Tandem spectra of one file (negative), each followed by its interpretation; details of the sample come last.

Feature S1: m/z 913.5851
TALL (25-100%): 241.0122 [C6H10O8P-], 283.2650 [C18H35O2-], 331.2656 [C22H35O2-], 913.5851 [C49H86O13P- precursor]. MEDIUM (5-25%): 78.9580, 152.9956 [C3H6O5P-], 223.0017 [C6H8O7P-], 284.2706, 297.0399, 419.2587 [C21H40O6P-], 581.3127, 582.3187. SHORT (0-5%): 88.9530, 259.0212, 283.2936, 332.2690, 599.3201 [C27H52O12P-], 899.1511.
Identity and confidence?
[M-H]- of PI 18:0_22:4, C49H87O13P (rule-based lipid annotation). Elutes at 11.6 min. Collision energy 24.

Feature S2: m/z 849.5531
TALL (25-100%): 241.0121 [C6H10O8P-], 269.2486 [C17H33O2-], 281.2475, 849.5564 [C44H82O13P- precursor]. MEDIUM (5-25%): 61.9870, 152.9949, 195.0811 [C14H11O-], 197.0012 [C8H6O4P-], 223.0008 [C6H8O7P-], 247.1354 [C15H19O3-], 282.2519, 300.1501 [C15H25O4P-•], 302.2203, 399.8643, 405.2417 [C20H38O6P-], 437.2667, 567.2978, 569.8319.
Identity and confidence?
The ion is C44H82O13P-. Likely class: Glycerophospholipids. Confidence 1.00. Elutes at 11.6 min. Collision energy 24.

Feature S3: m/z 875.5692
TALL (25-100%): 241.0126 [C6H10O8P-], 283.2647 [C18H35O2-], 293.2487 [C19H33O2-], 875.5683 [C46H84O13P- precursor]. MEDIUM (5-25%): 61.9869, 72.9958, 78.9580, 143.1776, 152.9949, 179.0123 [C5H8O5P-], 223.0023 [C6H8O7P-], 281.2477, 295.2661, 297.0379 [C9H14O9P-], 419.2568 [C21H40O6P-], 574.0854, 581.3101 [C27H50O11P-], 737.2819.
Best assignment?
PI 18:0_19:2, C46H85O13P, [M-H]-; phosphatidylinositol by its class-specific fragments. Elutes at 11.7 min. Collision energy 24.

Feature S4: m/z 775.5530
TALL (25-100%): 281.2496 [C18H33O2-], 283.2653 [C18H35O2-], 775.5502 [C42H80O10P- precursor]. MEDIUM (5-25%): 61.9870, 90.0919, 92.0741, 110.8920, 152.9957 [C3H6O5P-], 282.2531, 404.7773, 444.9354, 500.8439, 605.5517 [C39H73O4-]. SHORT (0-5%): 58.0230.
What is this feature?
Level 3: PG 18:0_18:1 | C42H81O10P | [M-H]-. Elutes at 11.8 min. Collision energy 24.

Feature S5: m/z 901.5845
TALL (25-100%): 241.0131 [C6H10O8P-], 319.2653 [C21H35O2-], 901.5823 [C48H86O13P- precursor]. MEDIUM (5-25%): 238.9184, 283.2653 [C18H35O2-], 290.9850, 332.6818, 413.7070, 419.2570 [C21H40O6P-], 521.6684.
What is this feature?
Level 3: PI 18:0_21:3 | C48H87O13P | [M-H]-. Elutes at 11.8 min. Collision energy 24.

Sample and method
Source: Homo sapiens
Acquired on: Thermo Q Exactive Orbitrap
Preparation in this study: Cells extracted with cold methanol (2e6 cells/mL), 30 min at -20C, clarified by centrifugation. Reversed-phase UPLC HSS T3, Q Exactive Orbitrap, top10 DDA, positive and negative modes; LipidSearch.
Strain: THP1
Material: cultured cells
Genotype: IFITM3 overexpression
Run details: chromatography: Reversed phase; ACQUITY UPLC HSS T3 (150 x 2.1mm,1.8um); group: THP1 Oe-IFITM3
Study: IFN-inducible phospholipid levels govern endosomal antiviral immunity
